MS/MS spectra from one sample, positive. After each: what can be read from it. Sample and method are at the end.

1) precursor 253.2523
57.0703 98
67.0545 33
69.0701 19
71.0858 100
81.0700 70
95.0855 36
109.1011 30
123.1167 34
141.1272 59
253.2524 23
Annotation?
Composition C17H33O+; not identified further. Likely class: Fatty Acyls. Retention 8.1 min.
Peak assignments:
253.2524 precursor
141.1272 C9H17O+ (C8H16 lost)
123.1167 C9H15+ (C8H18O lost)
109.1011 C8H13+ (C9H20O lost)
95.0855 C7H11+ (C10H22O lost)
81.0700 C6H9+ (C11H24O lost)
71.0858 C5H11+ (C12H22O lost)
69.0701 C5H9+ (C12H24O lost)
67.0545 C5H7+ (C12H26O lost)
57.0703 C4H9+ (C13H24O lost)

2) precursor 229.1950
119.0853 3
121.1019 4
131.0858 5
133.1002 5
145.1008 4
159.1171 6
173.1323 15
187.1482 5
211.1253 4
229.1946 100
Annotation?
Composition C17H25+; not identified further. Retention 8.0 min.
Peak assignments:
229.1946 precursor
187.1482 C14H19+ (C3H6 lost)
173.1323 C13H17+ (C4H8 lost)
159.1171 C12H15+ (C5H10 lost)
145.1008 C11H13+ (C6H12 lost)
133.1002 C10H13+ (C7H12 lost)
131.0858 C10H11+ (C7H14 lost)
121.1019 C9H13+ (C8H12 lost)
119.0853 C9H11+ (C8H14 lost)

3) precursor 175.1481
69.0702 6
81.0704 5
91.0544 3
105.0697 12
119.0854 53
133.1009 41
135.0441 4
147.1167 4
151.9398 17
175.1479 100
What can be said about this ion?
Composition C13H19+; not identified further. Retention 8.1 min.
Peak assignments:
175.1479 precursor
147.1167 C11H15+ (C2H4 lost)
133.1009 C10H13+ (C3H6 lost)
119.0854 C9H11+ (C4H8 lost)
105.0697 C8H9+ (C5H10 lost)
91.0544 C7H7+ (C6H12 lost)
81.0704 C6H9+ (C7H10 lost)
69.0702 C5H9+ (C8H10 lost)

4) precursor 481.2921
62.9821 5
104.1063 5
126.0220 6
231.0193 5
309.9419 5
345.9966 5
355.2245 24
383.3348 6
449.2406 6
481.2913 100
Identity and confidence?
No confident match or formula. Retention 7.8 min.

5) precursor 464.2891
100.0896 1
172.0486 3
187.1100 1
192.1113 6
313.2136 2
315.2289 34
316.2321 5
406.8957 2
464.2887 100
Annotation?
No annotation. Retention 7.6 min.

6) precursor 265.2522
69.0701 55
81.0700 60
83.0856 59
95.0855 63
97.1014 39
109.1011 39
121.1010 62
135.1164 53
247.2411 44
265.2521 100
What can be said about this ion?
Composition C18H33O+; not identified further. Likely class: Fatty Acyls. Retention 7.8 min.
Peak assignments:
265.2521 precursor
247.2411 C18H31+ (H2O lost)
135.1164 C10H15+ (C8H18O lost)
121.1010 C9H13+ (C9H20O lost)
109.1011 C8H13+ (C10H20O lost)
97.1014 C7H13+ (C11H20O lost)
95.0855 C7H11+ (C11H22O lost)
83.0856 C6H11+ (C12H22O lost)
81.0700 C6H9+ (C12H24O lost)
69.0701 C5H9+ (C13H24O lost)

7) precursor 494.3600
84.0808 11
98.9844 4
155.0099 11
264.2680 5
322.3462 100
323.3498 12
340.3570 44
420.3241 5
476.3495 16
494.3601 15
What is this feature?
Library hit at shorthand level: LPE O-20:1 | C25H52NO6P | [M+H]+. Retention 7.7 min.
Peak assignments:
494.3601 precursor
476.3495 C25H51NO5P+ (H2O lost)
420.3241 C22H47NO4P+ (C3H6O2 lost)
340.3570 C22H46NO+ (C3H7O5P lost)
322.3462 C22H44N+ (C3H9O6P lost)
155.0099 C3H8O5P+

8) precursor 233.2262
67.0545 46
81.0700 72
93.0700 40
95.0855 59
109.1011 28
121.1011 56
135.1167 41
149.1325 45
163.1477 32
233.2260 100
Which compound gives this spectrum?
Composition C17H29+; not identified further. Retention 7.8 min.
Peak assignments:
233.2260 precursor
163.1477 C12H19+ (C5H10 lost)
149.1325 C11H17+ (C6H12 lost)
135.1167 C10H15+ (C7H14 lost)
121.1011 C9H13+ (C8H16 lost)
109.1011 C8H13+ (C9H16 lost)
95.0855 C7H11+ (C10H18 lost)
93.0700 C7H9+ (C10H20 lost)
81.0700 C6H9+ (C11H20 lost)
67.0545 C5H7+ (C12H22 lost)

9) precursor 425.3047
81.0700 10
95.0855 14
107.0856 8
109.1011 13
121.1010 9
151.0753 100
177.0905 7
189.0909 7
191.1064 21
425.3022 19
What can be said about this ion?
Composition C28H41O3+; not identified further. Likely class: Prenol lipids. Retention 7.6 min.
Peak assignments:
425.3022 precursor
191.1064 C12H15O2+
189.0909 C12H13O2+
177.0905 C11H13O2+
151.0753 C9H11O2+
121.1010 C9H13+
109.1011 C8H13+
107.0856 C8H11+
95.0855 C7H11+
81.0700 C6H9+

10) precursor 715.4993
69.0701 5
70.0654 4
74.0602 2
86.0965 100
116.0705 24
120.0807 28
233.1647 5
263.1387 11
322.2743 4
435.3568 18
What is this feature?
C40H67N4O7+; most likely C40H66N4O7 as [M+H]+. No structure assigned. Likely class: Polypeptides. Retention 7.9 min.
Peak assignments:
435.3568 C26H47N2O3+
322.2743 C20H36NO2+
263.1387 C14H19N2O3+
233.1647 C14H21N2O+
120.0807 C8H10N+
116.0705 C5H10NO2+
86.0965 C5H12N+
70.0654 C4H8N+
69.0701 C5H9+

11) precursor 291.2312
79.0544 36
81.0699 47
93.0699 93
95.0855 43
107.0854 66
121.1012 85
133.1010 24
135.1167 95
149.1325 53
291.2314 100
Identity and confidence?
Composition C19H31O2+; not identified further. Retention 7.5 min.
Peak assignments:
291.2314 precursor
149.1325 C11H17+ (C8H14O2 lost)
135.1167 C10H15+ (C9H16O2 lost)
133.1010 C10H13+ (C9H18O2 lost)
121.1012 C9H13+ (C10H18O2 lost)
107.0854 C8H11+ (C11H20O2 lost)
95.0855 C7H11+ (C12H20O2 lost)
93.0699 C7H9+ (C12H22O2 lost)
81.0699 C6H9+
79.0544 C6H7+

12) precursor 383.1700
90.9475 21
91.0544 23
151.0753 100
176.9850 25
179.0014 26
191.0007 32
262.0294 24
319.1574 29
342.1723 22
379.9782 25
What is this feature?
Not annotated. Retention 7.8 min.

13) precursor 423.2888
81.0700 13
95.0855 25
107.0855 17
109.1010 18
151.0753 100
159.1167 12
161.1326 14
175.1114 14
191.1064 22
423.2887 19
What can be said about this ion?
Composition C28H39O3+; not identified further. Retention 7.5 min.
Peak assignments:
423.2887 precursor
191.1064 C12H15O2+
175.1114 C12H15O+
161.1326 C12H17+
159.1167 C12H15+
151.0753 C9H11O2+
109.1010 C8H13+
107.0855 C8H11+
95.0855 C7H11+
81.0700 C6H9+

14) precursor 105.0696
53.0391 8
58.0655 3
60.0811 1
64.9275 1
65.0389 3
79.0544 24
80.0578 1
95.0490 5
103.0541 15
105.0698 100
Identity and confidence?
Composition C8H9+; not identified further. Retention 7.5 min.
Peak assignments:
105.0698 precursor
79.0544 C6H7+ (C2H2 lost)
65.0389 C5H5+ (C3H4 lost)
53.0391 C4H5+ (C4H4 lost)

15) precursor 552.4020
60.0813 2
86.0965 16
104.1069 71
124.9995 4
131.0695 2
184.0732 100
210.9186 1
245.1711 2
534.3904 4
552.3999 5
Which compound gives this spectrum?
lysophosphatidylcholine; LPC 20:0; C28H58NO7P; [M+H]+. Retention 7.6 min.
Peak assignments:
552.3999 precursor
184.0732 C5H15NO4P+
104.1069 C5H14NO+
86.0965 C5H12N+

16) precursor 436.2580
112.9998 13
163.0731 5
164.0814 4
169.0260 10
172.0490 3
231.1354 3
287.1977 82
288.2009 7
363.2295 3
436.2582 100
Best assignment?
No annotation. Retention 7.8 min.

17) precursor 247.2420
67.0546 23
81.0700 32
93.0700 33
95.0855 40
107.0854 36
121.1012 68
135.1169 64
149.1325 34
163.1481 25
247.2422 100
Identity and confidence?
Composition C18H31+; not identified further. Retention 8.0 min.
Peak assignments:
247.2422 precursor
163.1481 C12H19+ (C6H12 lost)
149.1325 C11H17+ (C7H14 lost)
135.1169 C10H15+ (C8H16 lost)
121.1012 C9H13+ (C9H18 lost)
107.0854 C8H11+ (C10H20 lost)
95.0855 C7H11+ (C11H20 lost)
93.0700 C7H9+ (C11H22 lost)
81.0700 C6H9+ (C12H22 lost)
67.0546 C5H7+ (C13H24 lost)

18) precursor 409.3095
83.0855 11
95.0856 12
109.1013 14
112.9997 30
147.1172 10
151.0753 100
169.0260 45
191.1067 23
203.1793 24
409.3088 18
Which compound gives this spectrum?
Composition C28H41O2+; not identified further. This ion alone may not settle the call. Retention 7.7 min.
Peak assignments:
409.3088 precursor
203.1793 C15H23+
191.1067 C12H15O2+
151.0753 C9H11O2+
147.1172 C11H15+
109.1013 C8H13+
95.0856 C7H11+
83.0855 C6H11+

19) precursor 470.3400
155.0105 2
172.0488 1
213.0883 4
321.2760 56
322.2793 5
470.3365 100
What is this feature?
No annotation. Retention 7.5 min.

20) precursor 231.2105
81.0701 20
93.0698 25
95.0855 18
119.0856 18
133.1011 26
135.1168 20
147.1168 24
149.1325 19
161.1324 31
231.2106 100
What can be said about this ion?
Composition C17H27+; not identified further. Retention 7.6 min.
Peak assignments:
231.2106 precursor
161.1324 C12H17+ (C5H10 lost)
149.1325 C11H17+ (C6H10 lost)
147.1168 C11H15+ (C6H12 lost)
135.1168 C10H15+ (C7H12 lost)
133.1011 C10H13+ (C7H14 lost)
119.0856 C9H11+ (C8H16 lost)
95.0855 C7H11+ (C10H16 lost)
93.0698 C7H9+ (C10H18 lost)
81.0701 C6H9+ (C11H18 lost)

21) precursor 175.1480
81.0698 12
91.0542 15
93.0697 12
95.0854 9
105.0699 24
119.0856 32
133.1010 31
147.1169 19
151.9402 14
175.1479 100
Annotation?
Composition C13H19+; not identified further. Retention 7.5 min.
Peak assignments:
175.1479 precursor
147.1169 C11H15+ (C2H4 lost)
133.1010 C10H13+ (C3H6 lost)
119.0856 C9H11+ (C4H8 lost)
105.0699 C8H9+ (C5H10 lost)
95.0854 C7H11+ (C6H8 lost)
93.0697 C7H9+ (C6H10 lost)
91.0542 C7H7+ (C6H12 lost)
81.0698 C6H9+ (C7H10 lost)

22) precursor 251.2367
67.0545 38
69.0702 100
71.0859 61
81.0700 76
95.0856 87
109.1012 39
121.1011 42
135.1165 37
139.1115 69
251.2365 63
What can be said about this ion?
Composition C17H31O+; not identified further. Retention 7.8 min.
Peak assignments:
251.2365 precursor
139.1115 C9H15O+ (C8H16 lost)
135.1165 C10H15+ (C7H16O lost)
121.1011 C9H13+ (C8H18O lost)
109.1012 C8H13+ (C9H18O lost)
95.0856 C7H11+ (C10H20O lost)
81.0700 C6H9+ (C11H22O lost)
71.0859 C5H11+ (C12H20O lost)
69.0702 C5H9+ (C12H22O lost)
67.0545 C5H7+ (C12H24O lost)

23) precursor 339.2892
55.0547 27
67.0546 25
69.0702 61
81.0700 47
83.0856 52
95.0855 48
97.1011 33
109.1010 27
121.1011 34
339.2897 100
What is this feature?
C21H39O3+; most likely C21H40O4 as [M+H-H2O]+. No structure assigned. Likely class: Glycerolipids. Retention 7.8 min.
Peak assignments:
339.2897 precursor
121.1011 C9H13+
109.1010 C8H13+
97.1011 C7H13+
95.0855 C7H11+
83.0856 C6H11+
81.0700 C6H9+
69.0702 C5H9+
67.0546 C5H7+
55.0547 C4H7+

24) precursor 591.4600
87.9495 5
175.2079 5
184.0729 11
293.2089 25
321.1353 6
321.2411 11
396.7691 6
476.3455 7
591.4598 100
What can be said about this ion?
Not annotated. Retention 8.1 min.

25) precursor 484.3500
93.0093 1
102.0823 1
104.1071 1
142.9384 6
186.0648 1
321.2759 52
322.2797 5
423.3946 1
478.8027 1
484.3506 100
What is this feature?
No confident match or formula. Retention 7.9 min.

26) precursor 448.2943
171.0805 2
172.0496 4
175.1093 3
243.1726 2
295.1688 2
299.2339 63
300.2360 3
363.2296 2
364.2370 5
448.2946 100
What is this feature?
Not annotated. Retention 7.7 min.

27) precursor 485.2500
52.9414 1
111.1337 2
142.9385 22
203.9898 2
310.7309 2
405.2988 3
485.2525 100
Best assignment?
Not annotated. Retention 7.9 min.

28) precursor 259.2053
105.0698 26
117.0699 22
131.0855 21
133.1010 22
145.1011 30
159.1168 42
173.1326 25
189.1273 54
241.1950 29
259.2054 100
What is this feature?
Composition C18H27O+; not identified further. Retention 7.5 min.
Peak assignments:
259.2054 precursor
241.1950 C18H25+ (H2O lost)
189.1273 C13H17O+ (C5H10 lost)
173.1326 C13H17+ (C5H10O lost)
159.1168 C12H15+ (C6H12O lost)
145.1011 C11H13+ (C7H14O lost)
133.1010 C10H13+ (C8H14O lost)
131.0855 C10H11+ (C8H16O lost)
117.0699 C9H9+ (C9H18O lost)
105.0698 C8H9+ (C10H18O lost)

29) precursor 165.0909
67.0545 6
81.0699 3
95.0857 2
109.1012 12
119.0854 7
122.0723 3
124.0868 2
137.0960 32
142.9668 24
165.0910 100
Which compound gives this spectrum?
Composition C10H13O2+; not identified further. Retention 7.8 min.
Peak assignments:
165.0910 precursor
137.0960 C9H13O+ (CO lost)
122.0723 C8H10O+•
119.0854 C9H11+ (CH2O2 lost)
109.1012 C8H13+ (C2O2 lost)
95.0857 C7H11+ (C3H2O2 lost)
81.0699 C6H9+ (C4H4O2 lost)
67.0545 C5H7+ (C5H6O2 lost)
Structure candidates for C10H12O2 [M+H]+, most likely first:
Duroquinone, CC1=C(C)C(=O)C(C)=C(C)C1=O: 0.36
CC1=C2CCC(C)C=C2OC1=O: 0.04
not listed: 0.60

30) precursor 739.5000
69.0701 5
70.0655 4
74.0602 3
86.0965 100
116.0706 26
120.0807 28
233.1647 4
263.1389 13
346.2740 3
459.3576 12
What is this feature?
C42H67N4O7+; most likely C42H66N4O7 as [M+H]+. No structure assigned. Likely class: Carboxylic acids and derivatives. Retention 7.6 min.
Peak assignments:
459.3576 C28H47N2O3+
263.1389 C14H19N2O3+
233.1647 C14H21N2O+
120.0807 C8H10N+
116.0706 C5H10NO2+
86.0965 C5H12N+
69.0701 C5H9+
Structure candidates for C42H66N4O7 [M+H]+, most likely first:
CCCCCC=CCC=CCCCCCCCC(=O)NC(C(=O)NC(C(=O)NC(Cc1ccccc1)C(=O)N1CCCC1C(=O)O)C(C)CC)C(C)O (in silico): 0.18
not listed: 0.82

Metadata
Organism or sample type: Homo sapiens
Acquired on: Q Exactive
Preparation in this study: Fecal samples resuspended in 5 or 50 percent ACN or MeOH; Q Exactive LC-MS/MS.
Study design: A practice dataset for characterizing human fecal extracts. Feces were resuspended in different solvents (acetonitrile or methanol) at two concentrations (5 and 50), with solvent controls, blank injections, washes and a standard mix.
Extract: 50% acetonitrile
Material: feces
Project: Fecal characterization test dataset
Repository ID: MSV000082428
